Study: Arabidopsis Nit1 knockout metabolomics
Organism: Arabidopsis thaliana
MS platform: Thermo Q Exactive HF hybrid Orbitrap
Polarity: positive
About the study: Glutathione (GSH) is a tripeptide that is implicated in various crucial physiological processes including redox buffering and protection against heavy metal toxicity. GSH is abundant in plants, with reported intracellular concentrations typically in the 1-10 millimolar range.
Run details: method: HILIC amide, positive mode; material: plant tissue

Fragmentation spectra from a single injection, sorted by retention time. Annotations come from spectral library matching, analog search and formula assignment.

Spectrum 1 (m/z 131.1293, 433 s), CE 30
60.0560|34
72.0810|100 = C4H10N+ loss of CH5N3
85.0477|4
97.0758|3
114.1028|27 = C5H12N3+ loss of NH3
131.1290|15 = precursor
Annotation: Ion formula C5H15N4+; adduct and structure open. Class: Organonitrogen compounds.

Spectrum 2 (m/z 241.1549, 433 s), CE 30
58.0654|1 = C3H8N+ loss of C9H13NO3
70.0652|1 = C4H8N+ loss of C8H13NO3
84.0808|1 = C5H10N+ loss of C7H11NO3
112.0758|1 = C6H10NO+ loss of C6H11NO2
128.1072|1 = C7H14NO+ loss of C5H7NO2
196.0645|1
196.0963|1 = C10H14NO3+ loss of C2H7N
241.1548|100 = precursor
Annotation: Ion formula C12H21N2O3+; adduct and structure open. Class: Carboxylic acids and derivatives.
Ranked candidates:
N,N-dimethyl-prolyl-proline, C[N+]1(C)CCCC1C(=O)N1CCCC1C(=O)O as [M]+ 0.30
CN(C)CCC=CC(=O)N1CCCC1C(=O)O as [M+H]+ (in silico) 0.03
none of these 0.67

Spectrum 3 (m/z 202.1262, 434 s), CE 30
58.0654|2
65.0058|9
67.0546|2
72.0809|2
79.0543|5 = C6H7+ loss of C4H13NOS
81.0699|4 = C6H9+ loss of C4H11NOS
82.0652|6 = C5H8N+ (piece *CCCCC#N)
93.0700|17 = C7H9+ loss of C3H11NOS
95.0855|4 = C7H11+ loss of C3H9NOS
96.0808|7 = C6H10N+ (piece *CCCCCC#N)
121.1013|8 = C9H13+ loss of CH7NOS
138.1278|39 = C9H16N+ (piece *CCCCCCCCC#N)
156.1023|2
202.1262|100 = precursor
Annotation: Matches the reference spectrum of 9-methanesulfinylnonanenitrile. Formula C10H19NOS, ion [M+H]+, structure C(CCCCCCC#N)CS(C)=O. Belongs to Organosulfur compounds > Sulfoxides.

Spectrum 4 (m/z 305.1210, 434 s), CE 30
125.0231|1 = C6H5O3+ loss of C5H17NaO5
143.0337|1 = C6H7O4+ loss of C5H15NaO4
215.9903|1
305.1208|100 = precursor
Annotation: Likely formula C11H22O8 ([M+Na]+, ion C11H22NaO8+). This ion alone may not settle the call.

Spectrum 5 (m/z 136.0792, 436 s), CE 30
70.0653|12 = C4H8N+ loss of CH6OS
72.0809|100 = C4H10N+ loss of CH4OS
101.0421|6 = C5H9S+ loss of H2O + NH3
119.0526|14 = C5H11OS+ loss of NH3
136.0790|4 = precursor
Annotation: Ion formula C5H14NOS+; adduct and structure open.

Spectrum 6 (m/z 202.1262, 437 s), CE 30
55.0545|2
58.0654|3
65.0058|9
67.0545|2
72.0810|2
79.0543|5 = C6H7+ loss of C4H13NOS
81.0700|4 = C6H9+ loss of C4H11NOS
82.0652|7 = C5H8N+ (piece *CCCCC#N)
93.0700|17 = C7H9+ loss of C3H11NOS
95.0857|5 = C7H11+ loss of C3H9NOS
96.0808|7 = C6H10N+ (piece *CCCCCC#N)
121.1012|8 = C9H13+ loss of CH7NOS
138.1278|42 = C9H16N+ (piece *CCCCCCCCC#N)
202.1262|100 = precursor
Annotation: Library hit: 9-methanesulfinylnonanenitrile; C10H19NOS; [M+H]+; CS(=O)CCCCCCCCC#N. Belongs to Organosulfur compounds / Sulfoxides.

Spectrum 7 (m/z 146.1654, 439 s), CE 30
55.0545|20 = C4H7+ loss of C3H13N3
58.0653|5 = C3H8N+ loss of C4H12N2
61.0108|24
65.0058|7
72.0810|100 = C4H10N+ (piece *CCCCN)
81.0337|5
82.0650|7
86.0604|7
87.0265|14
101.0420|18
112.1122|20
128.0715|5
129.1384|16 = C7H17N2+ loss of NH3
146.1655|5 = precursor
Annotation: Putatively spermidine (C7H19N3, [M+H]+): NCCCCNCCCN. Compound class: Organonitrogen compounds.

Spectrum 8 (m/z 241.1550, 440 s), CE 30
58.0655|1 = C3H8N+ loss of C9H13NO3
84.0812|1 = C5H10N+ loss of C7H11NO3
128.1071|1 = C7H14NO+ loss of C5H7NO2
196.0647|1
196.0967|1 = C10H14NO3+ loss of C2H7N
241.1549|100 = precursor
Annotation: Ion formula C12H21N2O3+; adduct and structure open.

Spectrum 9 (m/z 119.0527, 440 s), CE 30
55.0546|64 = C4H7+ loss of CH4OS
62.9902|3 = CH3OS+ loss of C4H8
65.0058|11 = CH5OS+ loss of C4H6
91.0216|3 = C3H7OS+ loss of C2H4
119.0527|100 = precursor
Annotation: Ion formula C5H11OS+; adduct and structure open.
Ranked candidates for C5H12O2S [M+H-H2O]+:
1-methylsulfinylbutan-2-ol, CCC(O)CS(C)=O 0.09
3-methylsulfinylbutan-2-ol, CC(O)C(C)S(C)=O 0.05
4-methylsulfinylbutan-2-ol, CC(O)CCS(C)=O (in silico) 0.03
none of these 0.83

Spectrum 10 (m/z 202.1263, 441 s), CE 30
58.0653|2
65.0058|7
67.0543|1
70.0653|1
72.0808|2
79.0544|5 = C6H7+ loss of C4H13NOS
81.0701|3 = C6H9+ loss of C4H11NOS
82.0652|6 = C5H8N+ (piece *CCCCC#N)
93.0700|16 = C7H9+ loss of C3H11NOS
95.0858|4 = C7H11+ loss of C3H9NOS
96.0808|6 = C6H10N+ (piece *CCCCCC#N)
121.1012|7 = C9H13+ loss of CH7NOS
138.1279|36 = C9H16N+ (piece *CCCCCCCCC#N)
202.1263|100 = precursor
Annotation: Putatively 9-methanesulfinylnonanenitrile (C10H19NOS, [M+H]+): CS(=O)CCCCCCCCC#N. Compound class: Sulfoxides.

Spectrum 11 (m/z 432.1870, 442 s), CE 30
55.9590|9
77.9813|8
83.0556|10
175.0392|11 = C10H7O3+
207.0651|100 = C11H11O4+
220.0735|17 = C12H12O4+•
225.0755|20 = C11H13O5+
409.1676|10
Annotation: Likely formula C19H26O10 ([M+NH4]+, ion C19H30NO10+).
Ranked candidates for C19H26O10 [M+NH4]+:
CCOC1OC(COC(=O)C=Cc2cc(OC)c(O)c(OC)c2)C(O)C(O)C1O (in silico) 0.13
CCOC1OC(CO)C(O)C(O)C1OC(=O)C=Cc1cc(OC)c(O)c(OC)c1 0.05
none of these 0.82

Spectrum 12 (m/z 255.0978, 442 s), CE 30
123.0554|100 = C6H7N2O+ loss of C5H8O4
133.0497|5 = C5H9O4+ (piece *C1OC(CO)C(O)C1O)
255.0961|4 = precursor
Annotation: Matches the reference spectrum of Nicotinamide riboside. Formula C11H15N2O5, ion [M]+, structure NC(=O)c1ccc[n+](C2OC(CO)C(O)C2O)c1. A positional isomer or stereoisomer could give the same spectrum. Class: Organic oxygen compounds > Organooxygen compounds.

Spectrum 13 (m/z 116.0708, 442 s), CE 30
56.0498|5 = C3H6N+ loss of C2H4O2
60.0449|3
70.0653|100 = C4H8N+ loss of CH2O2
86.0603|3
98.0968|4
116.0709|42 = precursor
Annotation: Ion formula C5H10NO2+; adduct and structure open. Class: Carboxylic acids and derivatives. Possibly formed in the source.

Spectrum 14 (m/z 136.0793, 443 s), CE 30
70.0653|10 = C4H8N+ loss of CH6OS
72.0809|100 = C4H10N+ loss of CH4OS
101.0420|5 = C5H9S+ loss of H2O + NH3
119.0528|16 = C5H11OS+ loss of NH3
136.0777|3 = precursor
Annotation: Likely formula C5H13NOS ([M+H]+, ion C5H14NOS+).
Ranked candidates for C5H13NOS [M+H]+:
4-methylsulfinylbutan-1-amine, CS(=O)CCCCN 0.30
none of these 0.70

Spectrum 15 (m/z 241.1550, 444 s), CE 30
58.0654|1 = C3H8N+ loss of C9H13NO3
128.1075|1 = C7H14NO+ loss of C5H7NO2
196.0974|1 = C10H14NO3+ loss of C2H7N
241.1549|100 = precursor
Annotation: Ion formula C12H21N2O3+; adduct and structure open.

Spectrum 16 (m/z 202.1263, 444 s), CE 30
58.0654|2
65.0058|9
79.0544|5 = C6H7+ loss of C4H13NOS
81.0700|5 = C6H9+ loss of C4H11NOS
82.0653|7 = C5H8N+ loss of C5H12OS
93.0700|19 = C7H9+ loss of C3H11NOS
95.0856|4 = C7H11+ loss of C3H9NOS
96.0808|7 = C6H10N+ loss of C4H10OS
112.0371|3
113.0210|3
121.1014|8 = C9H13+ loss of CH7NOS
138.1279|44 = C9H16N+ loss of CH4OS
143.0814|2
202.1263|100 = precursor
Annotation: C10H19NOS, [M+H]+: 9-methanesulfinylnonanenitrile or an isomer (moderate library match). CS(=O)CCCCCCCCC#N. Class: Organosulfur compounds > Sulfoxides.

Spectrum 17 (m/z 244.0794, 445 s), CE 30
61.0175|1
61.0207|1
124.0373|1 = C4H7NNaO2+ loss of C4H8O4
143.0316|1 = C4H8NaO4+ loss of C4H7NO2
203.0528|7 = C6H12NaO6+ loss of C2H3N
216.2423|3
217.9005|1
226.0688|10 = C8H13NNaO5+ loss of H2O
244.0794|100 = precursor
Annotation: Likely formula C8H15NO6 ([M+Na]+, ion C8H15NNaO6+). Class: Organooxygen compounds.
Ranked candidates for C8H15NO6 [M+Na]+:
N#CCC(O)C(O)C(O)C(O)C(O)CO (in silico) 0.15
N-Acetyl-D-Mannosamine, CC(=O)NC(C=O)C(O)C(O)C(O)CO 0.13
N-acetylglucosamine, CC(=O)NC1C(O)OC(CO)C(O)C1O 0.06
none of these 0.66

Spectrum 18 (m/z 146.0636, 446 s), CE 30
55.0546|37 = C4H7+ loss of C2H5NOS
61.0109|27 = C2H5S+ loss of C4H7NO
72.0809|100 = C4H10N+ loss of C2H2OS
75.0264|6 = C3H7S+ loss of C3H5NO
81.0336|7 = C5H5O+ loss of CH7NS
82.0653|21 = C5H8N+ loss of CH4OS
86.0320|6
86.0599|9 = C4H8NO+ loss of C2H4S
87.0266|17 = C4H7S+ loss of C2H5NO
98.0602|10 = C5H8NO+ loss of CH4S
101.0421|22 = C5H9S+ loss of CH3NO
112.1123|20
129.1389|8
146.0632|42 = precursor
Annotation: Ion formula C6H12NOS+; adduct and structure open. Class: Sulfoxides.

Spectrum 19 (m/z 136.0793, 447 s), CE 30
70.0653|5 = C4H8N+ loss of CH6OS
72.0809|100 = C4H10N+ loss of CH4OS
101.0425|4
119.0527|16 = C5H11OS+ loss of NH3
136.0782|4 = precursor
Annotation: Likely formula C5H13NOS ([M+H]+, ion C5H14NOS+).
Ranked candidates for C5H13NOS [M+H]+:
4-methylsulfinylbutan-1-amine, CS(=O)CCCCN 0.30
none of these 0.70

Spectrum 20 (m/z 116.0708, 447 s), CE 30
53.0392|4 = C4H5+ loss of CH5NO2
56.0498|55 = C3H6N+ loss of C2H4O2
57.0578|15
58.0657|4
69.0337|5 = C4H5O+ loss of CH5NO
70.0653|100 = C4H8N+ loss of CH2O2
84.0445|45 = C4H6NO+ loss of CH4O
98.0603|43 = C5H8NO+ loss of H2O
99.0446|12 = C5H7O2+ loss of NH3
116.0708|56 = precursor
Annotation: Ion formula C5H10NO2+; adduct and structure open. Possibly formed in the source.

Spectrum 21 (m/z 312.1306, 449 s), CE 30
150.0776|100 = C6H8N5+ loss of C6H10O5
312.1304|53 = precursor
Annotation: Likely formula C12H17N5O5 ([M+H]+, ion C12H18N5O5+).

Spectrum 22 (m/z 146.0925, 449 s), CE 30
55.0545|2
60.0559|18
72.0809|9 = C4H10N+ loss of CH2N2O2
86.0601|42 = C4H8NO+ loss of CH4N2O
87.0442|56 = C4H7O2+ (piece *CCCC(=O)O)
104.0708|17 = C4H10NO2+ loss of CH2N2
111.0555|8 = C5H7N2O+ loss of H2O + NH3
112.1121|2
128.0818|14 = C5H10N3O+ loss of H2O
129.0657|4 = C5H9N2O2+ loss of NH3
146.0925|100 = precursor
Annotation: [M+H]+, C5H11N3O2, NC(N)=NCCCC(=O)O, 4-guanidinobutanoic acid [level 2]. (Organic acids and derivatives > Carboxylic acids and derivatives)

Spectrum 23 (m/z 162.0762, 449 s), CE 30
56.0498|8 = C3H6N+ loss of C3H6O4
84.0445|100 = C4H6NO+ loss of C2H6O3
102.0552|5 = C4H8NO2+ (piece *CCC(N)C(=O)O)
116.0167|5
116.0707|86 = C5H10NO2+ loss of CH2O2
130.0500|49 = C5H8NO3+ loss of CH4O
144.0116|6
145.0497|15 = C6H9O4+ loss of NH3
162.0763|20 = precursor
Annotation: Glutamic acid gamma methyl ester, C6H11NO4, [M+H]+, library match (level 2). SMILES COC(=O)CCC(N)C(=O)O

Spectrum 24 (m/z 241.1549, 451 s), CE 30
58.0655|1 = C3H8N+ loss of C9H13NO3
84.0811|1 = C5H10N+ loss of C7H11NO3
128.1073|1 = C7H14NO+ loss of C5H7NO2
196.0967|1 = C10H14NO3+ loss of C2H7N
241.1548|100 = precursor
Annotation: Ion formula C12H21N2O3+; adduct and structure open.

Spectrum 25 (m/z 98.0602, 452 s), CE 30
55.0182|7 = C3H3O+ loss of C2H5N
55.0546|100 = C4H7+ loss of HNCO
56.0135|32 = C2H2NO+ loss of C3H6
70.0653|10 = C4H8N+ loss of CO
98.0602|35 = precursor
Annotation: Ion formula C5H8NO+; adduct and structure open. Possibly formed in the source.

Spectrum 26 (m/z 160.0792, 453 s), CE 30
55.0546|5 = C4H7+ loss of C3H7NOS
61.0109|14 = C2H5S+ loss of C5H9NO
65.0058|22 = CH5OS+ loss of C6H9N
67.0544|29 = C5H7+ loss of C2H7NOS
69.0701|32 = C5H9+ loss of C2H5NOS
70.0653|16 = C4H8N+ loss of C3H6OS
79.0544|11 = C6H7+ loss of CH7NOS
95.0492|21 = C6H7O+ loss of CH7NS
96.0809|100 = C6H10N+ loss of CH4OS
101.0711|28
114.0915|17 = C6H12NO+ loss of CH2S
115.0577|17 = C6H11S+ loss of CH3NO
142.9961|8
160.0793|73 = precursor
Annotation: Likely formula C7H13NOS ([M+H]+, ion C7H14NOS+).
Ranked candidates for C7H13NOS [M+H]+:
6-methylsulfinylhexanenitrile, C[S+]([O-])CCCCCC#N 0.41
6-(methylthio)hexanenitrile oxide, CSCCCCCC#[N+][O-] 0.09
none of these 0.50

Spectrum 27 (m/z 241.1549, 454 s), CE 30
58.0656|1 = C3H8N+ loss of C9H13NO3
125.0426|1
128.1072|1 = C7H14NO+ loss of C5H7NO2
196.0972|1 = C10H14NO3+ loss of C2H7N
241.1548|100 = precursor
Annotation: Ion formula C12H21N2O3+; adduct and structure open.

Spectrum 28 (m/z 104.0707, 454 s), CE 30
58.0655|3
69.0337|27 = C4H5O+ loss of H2O + NH3
86.0601|29 = C4H8NO+ loss of H2O
87.0442|100 = C4H7O2+ loss of NH3
104.0708|7 = precursor
Annotation: Ion formula C4H10NO2+; adduct and structure open.

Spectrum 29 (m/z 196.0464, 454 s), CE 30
55.0546|8 = C4H7+ loss of C2H7NO2S2
61.0109|8 = C2H5S+ loss of C4H9NO2S
71.9904|10 = C2H2NS+ loss of C4H12O2S
85.0107|5 = C4H5S+ loss of C2H9NO2S
87.0264|28 = C4H7S+ loss of C2H7NO2S
89.0420|6 = C4H9S+ loss of C2H5NO2S
102.0374|3
103.0577|5 = C5H11S+ loss of CH3NO2S
114.0373|4 = C5H8NS+ loss of CH6O2S
128.0528|6 = C6H10NS+ loss of H4O2S
130.0324|6 = C5H8NOS+ loss of CH6OS
132.0479|100 = C5H10NOS+ loss of CH4OS
Annotation: Likely formula C6H13NO2S2 ([M+H]+, ion C6H14NO2S2+).

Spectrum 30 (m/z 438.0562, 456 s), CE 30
87.0265|15 = C4H7S+
89.0420|3 = C4H9S+
98.0602|4 = C5H8NO+
128.0529|11 = C6H10NS+
129.0371|3 = C6H9OS+
129.0607|5
130.0322|8 = C5H8NOS+
132.0479|33 = C5H10NOS+
196.0464|100
Annotation: [M+H]+ of Glucoraphanin (C12H23NO10S3); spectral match. CS(=O)CCCCC(=NOS(=O)(=O)O)SC1OC(CO)C(O)C(O)C1O. Class: Organic oxygen compounds > Organooxygen compounds.

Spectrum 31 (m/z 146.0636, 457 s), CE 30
55.0546|68 = C4H7+ loss of C2H5NOS
61.0109|66 = C2H5S+ loss of C4H7NO
65.0059|20 = CH5OS+ loss of C5H7N
72.0807|14 = C4H10N+ loss of C2H2OS
75.0266|15 = C3H7S+ loss of C3H5NO
81.0337|21 = C5H5O+ loss of CH7NS
82.0653|52 = C5H8N+ loss of CH4OS
86.0605|6 = C4H8NO+ loss of C2H4S
87.0264|49 = C4H7S+ loss of C2H5NO
87.0441|13
98.0604|40 = C5H8NO+ loss of CH4S
101.0421|57 = C5H9S+ loss of CH3NO
129.0366|17 = C6H9OS+ loss of NH3
146.0635|100 = precursor
Annotation: Ion formula C6H12NOS+; adduct and structure open. Class: Sulfoxides.

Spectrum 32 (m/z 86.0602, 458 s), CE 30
68.0497|5 = C4H6N+ loss of H2O
69.0337|100 = C4H5O+ loss of NH3
86.0602|36 = precursor
Annotation: Ion formula C4H8NO+; adduct and structure open.

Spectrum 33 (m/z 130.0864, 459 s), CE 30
55.0180|3
70.0653|7 = C4H8N+ loss of C2H4O2
84.0446|41 = C4H6NO+ loss of C2H6O
84.0809|100 = C5H10N+ loss of CH2O2
102.0373|4
130.0864|41 = precursor
Annotation: Likely formula C6H11NO2 ([M+H]+, ion C6H12NO2+). Class: Carboxylic acids and derivatives.
Ranked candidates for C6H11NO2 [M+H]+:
Pipecolic acid, O=C(O)C1CCCCN1 0.35
none of these 0.65
